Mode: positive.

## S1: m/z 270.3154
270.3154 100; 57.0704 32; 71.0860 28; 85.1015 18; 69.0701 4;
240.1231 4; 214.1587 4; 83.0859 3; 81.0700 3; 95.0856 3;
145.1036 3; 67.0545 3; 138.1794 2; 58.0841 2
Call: Ion formula C18H40N+; adduct and structure open. Class: Organonitrogen compounds. Observed at 7.2 min.
Peak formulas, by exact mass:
- 57.0704 = C4H9+
- 69.0701 = C5H9+
- 71.0860 = C5H11+
- 83.0859 = C6H11+
- 85.1015 = C6H13+
- 270.3154 = C18H40N+ precursor

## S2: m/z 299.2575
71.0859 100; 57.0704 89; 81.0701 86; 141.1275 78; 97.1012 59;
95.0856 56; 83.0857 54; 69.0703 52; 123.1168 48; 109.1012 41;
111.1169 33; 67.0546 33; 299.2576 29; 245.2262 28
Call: Ion formula C18H35O3+; adduct and structure open. Class: Fatty Acyls. Observed at 7.2 min.
Peak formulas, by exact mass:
- 57.0704 = C4H9+
- 67.0546 = C5H7+
- 69.0703 = C5H9+
- 71.0859 = C5H11+
- 81.0701 = C6H9+
- 83.0857 = C6H11+
- 95.0856 = C7H11+
- 97.1012 = C7H13+
- 109.1012 = C8H13+
- 111.1169 = C8H15+
- 123.1168 = C9H15+
- 141.1275 = C9H17O+
- 245.2262 = C18H29+ (loss of 3 H2O)
- 299.2576 = C18H35O3+ precursor

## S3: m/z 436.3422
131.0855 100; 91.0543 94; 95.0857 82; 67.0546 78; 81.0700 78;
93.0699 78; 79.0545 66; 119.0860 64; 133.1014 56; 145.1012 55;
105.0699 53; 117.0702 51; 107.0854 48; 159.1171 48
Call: Ion formula C26H46NO4+; adduct and structure open. Observed at 7.2 min.
Peak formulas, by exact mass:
- 67.0546 = C5H7+
- 79.0545 = C6H7+
- 81.0700 = C6H9+
- 91.0543 = C7H7+
- 93.0699 = C7H9+
- 95.0857 = C7H11+
- 105.0699 = C8H9+
- 107.0854 = C8H11+
- 117.0702 = C9H9+
- 119.0860 = C9H11+
- 131.0855 = C10H11+
- 133.1014 = C10H13+
- 145.1012 = C11H13+
- 159.1171 = C12H15+

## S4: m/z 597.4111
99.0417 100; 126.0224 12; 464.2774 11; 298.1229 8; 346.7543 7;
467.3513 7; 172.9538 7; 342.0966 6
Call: No confident match or formula. Observed at 7.3 min.

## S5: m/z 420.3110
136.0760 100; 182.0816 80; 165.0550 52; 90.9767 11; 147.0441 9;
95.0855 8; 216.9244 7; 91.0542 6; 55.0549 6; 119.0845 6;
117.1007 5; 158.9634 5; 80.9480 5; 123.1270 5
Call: Tentative: Tyr-C16:0 (C25H41NO4, [M+H]+), CCCCCCCCCCCCCCCC(=O)NC(Cc1ccc(O)cc1)C(=O)O, or a close isomer. The spectrum does not place double bonds or branches. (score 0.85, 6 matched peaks). Observed at 7.3 min.
Peak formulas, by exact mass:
- 91.0542 = C7H7+
- 95.0855 = C7H11+
- 136.0760 = C8H10NO+
- 147.0441 = C9H7O2+
- 165.0550 = C9H9O3+
- 182.0816 = C9H12NO3+

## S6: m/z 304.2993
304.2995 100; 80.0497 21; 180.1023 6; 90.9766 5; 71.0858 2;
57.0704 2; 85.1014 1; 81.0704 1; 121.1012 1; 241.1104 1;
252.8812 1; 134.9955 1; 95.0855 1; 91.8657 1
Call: Cetylpyridinium, CCCCCCCCCCCCCCCC[n+]1ccccc1 or a close isomer (C21H38N, [M]+). Observed at 7.4 min.
Possible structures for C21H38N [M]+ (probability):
- Cetylpyridinium, CCCCCCCCCCCCCCCC[n+]1ccccc1 0.90
- something else 0.10
Peak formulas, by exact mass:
- 57.0704 = C4H9+
- 71.0858 = C5H11+
- 80.0497 = C5H6N+
- 304.2995 = C21H38N+ precursor

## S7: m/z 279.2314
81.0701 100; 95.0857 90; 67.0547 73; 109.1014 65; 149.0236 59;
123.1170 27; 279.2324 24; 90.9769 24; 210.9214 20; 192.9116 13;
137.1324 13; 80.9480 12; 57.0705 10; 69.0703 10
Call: Ion formula C18H31O2+; adduct and structure open. Observed at 7.4 min.
Peak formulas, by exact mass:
- 57.0705 = C4H9+
- 67.0547 = C5H7+
- 69.0703 = C5H9+
- 81.0701 = C6H9+
- 95.0857 = C7H11+
- 109.1014 = C8H13+
- 123.1170 = C9H15+
- 137.1324 = C10H17+
- 279.2324 = C18H31O2+ precursor

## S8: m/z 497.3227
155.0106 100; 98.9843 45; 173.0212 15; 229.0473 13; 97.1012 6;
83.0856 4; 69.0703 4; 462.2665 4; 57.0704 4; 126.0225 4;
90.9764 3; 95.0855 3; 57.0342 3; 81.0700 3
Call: [M+H]+ of LPG O-18:1, C24H49O8P. Observed at 7.5 min.
Peak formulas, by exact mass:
- 57.0704 = C4H9+
- 69.0703 = C5H9+
- 83.0856 = C6H11+
- 97.1012 = C7H13+
- 98.9843 = H4O4P+
- 155.0106 = C3H8O5P+
- 173.0212 = C3H10O6P+
- 229.0473 = C6H14O7P+

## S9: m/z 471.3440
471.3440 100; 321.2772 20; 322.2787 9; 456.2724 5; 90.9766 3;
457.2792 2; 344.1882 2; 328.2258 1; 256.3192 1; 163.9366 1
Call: Unknown. Observed at 7.5 min.

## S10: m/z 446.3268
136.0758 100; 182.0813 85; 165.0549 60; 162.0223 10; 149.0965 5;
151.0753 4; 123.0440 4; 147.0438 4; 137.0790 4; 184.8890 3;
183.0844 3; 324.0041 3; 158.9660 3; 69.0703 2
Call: Ion formula C27H44NO4+; adduct and structure open. Observed at 7.5 min.
Peak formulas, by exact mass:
- 123.0440 = C7H7O2+
- 136.0758 = C8H10NO+
- 149.0965 = C10H13O+
- 151.0753 = C9H11O2+
- 165.0549 = C9H9O3+
- 182.0813 = C9H12NO3+

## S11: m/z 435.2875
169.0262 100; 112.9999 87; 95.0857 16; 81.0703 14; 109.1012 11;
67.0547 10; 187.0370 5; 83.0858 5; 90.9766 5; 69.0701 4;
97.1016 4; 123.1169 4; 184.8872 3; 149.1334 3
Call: Likely formula C22H43O6P ([M+H]+, ion C22H44O6P+). Observed at 7.6 min.
Possible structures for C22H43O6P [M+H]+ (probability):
- CCCCCCCCC=CCCCCCCC=COCC(O)COP(=O)(O)OC (in silico) 0.15
- something else 0.85
Peak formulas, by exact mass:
- 67.0547 = C5H7+
- 69.0701 = C5H9+
- 81.0703 = C6H9+
- 83.0858 = C6H11+
- 95.0857 = C7H11+
- 97.1016 = C7H13+
- 109.1012 = C8H13+
- 112.9999 = CH6O4P+
- 169.0262 = C4H10O5P+
- 187.0370 = C4H12O6P+

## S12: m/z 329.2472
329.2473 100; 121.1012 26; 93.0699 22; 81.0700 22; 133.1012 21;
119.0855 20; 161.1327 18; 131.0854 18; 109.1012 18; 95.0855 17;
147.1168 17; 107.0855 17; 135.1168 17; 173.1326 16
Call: Ion formula C22H33O2+; adduct and structure open. Observed at 7.7 min.
Peak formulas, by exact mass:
- 81.0700 = C6H9+
- 93.0699 = C7H9+
- 95.0855 = C7H11+
- 107.0855 = C8H11+
- 109.1012 = C8H13+
- 119.0855 = C9H11+
- 121.1012 = C9H13+
- 131.0854 = C10H11+
- 133.1012 = C10H13+
- 135.1168 = C10H15+
- 147.1168 = C11H15+
- 161.1327 = C12H17+
- 173.1326 = C13H17+
- 329.2473 = C22H33O2+ precursor

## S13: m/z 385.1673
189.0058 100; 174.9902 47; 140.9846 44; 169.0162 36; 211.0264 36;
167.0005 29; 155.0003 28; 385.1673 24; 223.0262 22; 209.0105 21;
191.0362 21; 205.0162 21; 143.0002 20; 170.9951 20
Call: No confident match or formula. Observed at 7.7 min.

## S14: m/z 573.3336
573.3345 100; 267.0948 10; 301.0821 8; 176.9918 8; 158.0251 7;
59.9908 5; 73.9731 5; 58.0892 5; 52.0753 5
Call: Unknown. Observed at 7.7 min.

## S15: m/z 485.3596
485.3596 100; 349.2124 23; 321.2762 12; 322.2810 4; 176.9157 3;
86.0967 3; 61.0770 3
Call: Unassigned. Observed at 7.8 min.

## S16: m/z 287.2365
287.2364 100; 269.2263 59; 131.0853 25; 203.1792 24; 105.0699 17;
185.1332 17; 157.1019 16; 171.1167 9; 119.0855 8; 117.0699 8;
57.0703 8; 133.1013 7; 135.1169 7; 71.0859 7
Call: Ion formula C20H31O+; adduct and structure open. Observed at 7.8 min.
Peak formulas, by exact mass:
- 57.0703 = C4H9+
- 71.0859 = C5H11+
- 105.0699 = C8H9+
- 117.0699 = C9H9+
- 119.0855 = C9H11+
- 131.0853 = C10H11+
- 133.1013 = C10H13+
- 135.1169 = C10H15+
- 157.1019 = C12H13+
- 171.1167 = C13H15+
- 185.1332 = C14H17+
- 203.1792 = C15H23+ (loss of C5H8O)
- 269.2263 = C20H29+ (loss of H2O)
- 287.2364 = C20H31O+ precursor

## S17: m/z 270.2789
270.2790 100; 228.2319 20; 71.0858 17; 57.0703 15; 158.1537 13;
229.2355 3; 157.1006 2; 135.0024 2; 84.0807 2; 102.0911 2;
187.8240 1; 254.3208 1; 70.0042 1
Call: Likely formula C17H35NO ([M+H]+, ion C17H36NO+). Observed at 7.8 min.
Peak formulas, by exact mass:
- 57.0703 = C4H9+
- 71.0858 = C5H11+
- 84.0807 = C5H10N+
- 102.0911 = C5H12NO+
- 158.1537 = C9H20NO+
- 228.2319 = C14H30NO+ (loss of C3H6)
- 270.2790 = C17H36NO+ precursor

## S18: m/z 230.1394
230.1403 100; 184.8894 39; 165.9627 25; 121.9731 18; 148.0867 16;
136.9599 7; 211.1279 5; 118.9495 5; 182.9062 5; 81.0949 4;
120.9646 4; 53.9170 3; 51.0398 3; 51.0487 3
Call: Unknown. Observed at 7.8 min.

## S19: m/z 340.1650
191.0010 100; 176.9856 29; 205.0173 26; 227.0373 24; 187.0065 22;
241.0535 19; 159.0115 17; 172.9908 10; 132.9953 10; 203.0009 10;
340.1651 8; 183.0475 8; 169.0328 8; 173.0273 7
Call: Not annotated. Observed at 7.9 min.

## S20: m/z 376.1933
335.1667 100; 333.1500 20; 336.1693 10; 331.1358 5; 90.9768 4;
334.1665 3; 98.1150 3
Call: No confident match or formula. Observed at 7.9 min.

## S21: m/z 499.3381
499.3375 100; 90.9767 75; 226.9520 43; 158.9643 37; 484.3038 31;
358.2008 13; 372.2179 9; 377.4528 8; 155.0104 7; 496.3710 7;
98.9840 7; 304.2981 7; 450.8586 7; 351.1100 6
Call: Unassigned. Observed at 8.0 min.

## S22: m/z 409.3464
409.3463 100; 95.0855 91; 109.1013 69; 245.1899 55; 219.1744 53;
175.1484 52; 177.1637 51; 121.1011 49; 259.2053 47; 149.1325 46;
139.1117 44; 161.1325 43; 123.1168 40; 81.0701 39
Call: Ion formula C29H45O+; adduct and structure open. Observed at 8.0 min.
Peak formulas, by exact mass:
- 81.0701 = C6H9+
- 95.0855 = C7H11+
- 109.1013 = C8H13+
- 121.1011 = C9H13+
- 123.1168 = C9H15+
- 139.1117 = C9H15O+
- 149.1325 = C11H17+
- 161.1325 = C12H17+
- 175.1484 = C13H19+
- 177.1637 = C13H21+
- 219.1744 = C15H23O+
- 245.1899 = C17H25O+
- 259.2053 = C18H27O+
- 409.3463 = C29H45O+ precursor

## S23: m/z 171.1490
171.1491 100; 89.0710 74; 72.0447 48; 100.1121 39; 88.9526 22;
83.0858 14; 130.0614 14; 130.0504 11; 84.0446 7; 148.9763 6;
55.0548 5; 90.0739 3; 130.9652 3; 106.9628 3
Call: Likely formula C9H18N2O ([M+H]+, ion C9H19N2O+). Observed at 8.0 min.
Peak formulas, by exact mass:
- 55.0548 = C4H7+
- 72.0447 = C3H6NO+ (loss of C6H13N)
- 83.0858 = C6H11+ (loss of C3H8N2O)
- 84.0446 = C4H6NO+ (loss of C5H13N)
- 89.0710 = C3H9N2O+ (loss of C6H10)
- 100.1121 = C6H14N+ (loss of C3H5NO)
- 171.1491 = C9H19N2O+ precursor

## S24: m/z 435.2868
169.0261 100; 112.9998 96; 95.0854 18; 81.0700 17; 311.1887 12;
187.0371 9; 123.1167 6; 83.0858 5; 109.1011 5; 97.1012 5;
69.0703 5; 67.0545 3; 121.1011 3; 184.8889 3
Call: Likely formula C22H43O6P ([M+H]+, ion C22H44O6P+). Observed at 8.1 min.
Possible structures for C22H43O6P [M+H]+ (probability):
- CCCCCCCCC=CCCCCCCC=COCC(O)COP(=O)(O)OC (in silico) 0.15
- something else 0.85
Peak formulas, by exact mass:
- 69.0703 = C5H9+
- 81.0700 = C6H9+
- 83.0858 = C6H11+
- 95.0854 = C7H11+
- 97.1012 = C7H13+
- 109.1011 = C8H13+
- 112.9998 = CH6O4P+
- 123.1167 = C9H15+
- 169.0261 = C4H10O5P+
- 187.0371 = C4H12O6P+

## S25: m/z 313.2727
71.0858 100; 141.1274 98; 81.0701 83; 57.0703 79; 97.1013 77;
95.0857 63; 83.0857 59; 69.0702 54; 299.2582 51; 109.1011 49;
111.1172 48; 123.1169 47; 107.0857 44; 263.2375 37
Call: Ion formula C19H37O3+; adduct and structure open. Observed at 8.1 min.
Peak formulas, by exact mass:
- 57.0703 = C4H9+
- 69.0702 = C5H9+
- 71.0858 = C5H11+
- 81.0701 = C6H9+
- 83.0857 = C6H11+
- 95.0857 = C7H11+
- 97.1013 = C7H13+
- 107.0857 = C8H11+
- 109.1011 = C8H13+
- 111.1172 = C8H15+
- 123.1169 = C9H15+
- 141.1274 = C9H17O+
- 263.2375 = C18H31O+ (loss of CH6O2)
- 299.2582 = C18H35O3+ (loss of CH2)

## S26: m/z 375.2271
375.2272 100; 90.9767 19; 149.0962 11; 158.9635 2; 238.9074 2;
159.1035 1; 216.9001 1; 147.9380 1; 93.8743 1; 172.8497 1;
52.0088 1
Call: No annotation. Observed at 8.2 min.

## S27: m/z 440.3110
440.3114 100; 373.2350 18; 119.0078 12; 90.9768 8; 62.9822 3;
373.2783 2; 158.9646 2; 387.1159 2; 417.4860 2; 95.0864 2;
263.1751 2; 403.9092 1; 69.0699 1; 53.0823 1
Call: Unassigned. Observed at 8.3 min.

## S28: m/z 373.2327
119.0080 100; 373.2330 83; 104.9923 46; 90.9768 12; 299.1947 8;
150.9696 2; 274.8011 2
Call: Not annotated. Observed at 8.4 min.

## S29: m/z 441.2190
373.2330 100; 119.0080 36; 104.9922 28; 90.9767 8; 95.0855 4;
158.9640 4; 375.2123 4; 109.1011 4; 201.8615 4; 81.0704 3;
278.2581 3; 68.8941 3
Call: No annotation. Observed at 8.4 min.

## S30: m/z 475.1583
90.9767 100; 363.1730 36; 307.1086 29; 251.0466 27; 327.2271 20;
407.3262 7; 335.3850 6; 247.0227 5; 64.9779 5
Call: Not annotated. Observed at 8.4 min.

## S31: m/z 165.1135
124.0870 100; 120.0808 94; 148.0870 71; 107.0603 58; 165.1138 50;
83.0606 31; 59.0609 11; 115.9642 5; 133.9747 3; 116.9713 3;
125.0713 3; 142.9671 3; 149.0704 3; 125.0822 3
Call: Ion formula C8H13N4+; adduct and structure open. Observed at 8.5 min.
Peak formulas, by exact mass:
- 59.0609 = C2H7N2+
- 83.0606 = C4H7N2+ (loss of C4H6N2)
- 107.0603 = C6H7N2+ (loss of C2H6N2)
- 124.0870 = C6H10N3+ (loss of C2H3N)
- 148.0870 = C8H10N3+ (loss of NH3)
- 165.1138 = C8H13N4+ precursor

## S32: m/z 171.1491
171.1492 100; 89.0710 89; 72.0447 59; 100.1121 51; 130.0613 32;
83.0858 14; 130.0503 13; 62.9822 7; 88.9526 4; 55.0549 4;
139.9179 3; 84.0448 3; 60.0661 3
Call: Likely formula C9H18N2O ([M+H]+, ion C9H19N2O+). Observed at 8.5 min.
Peak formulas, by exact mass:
- 72.0447 = C3H6NO+ (loss of C6H13N)
- 83.0858 = C6H11+ (loss of C3H8N2O)
- 89.0710 = C3H9N2O+ (loss of C6H10)
- 100.1121 = C6H14N+ (loss of C3H5NO)
- 171.1492 = C9H19N2O+ precursor

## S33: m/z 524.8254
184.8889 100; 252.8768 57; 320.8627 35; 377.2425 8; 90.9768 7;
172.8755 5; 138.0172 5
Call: No annotation. Observed at 8.6 min.
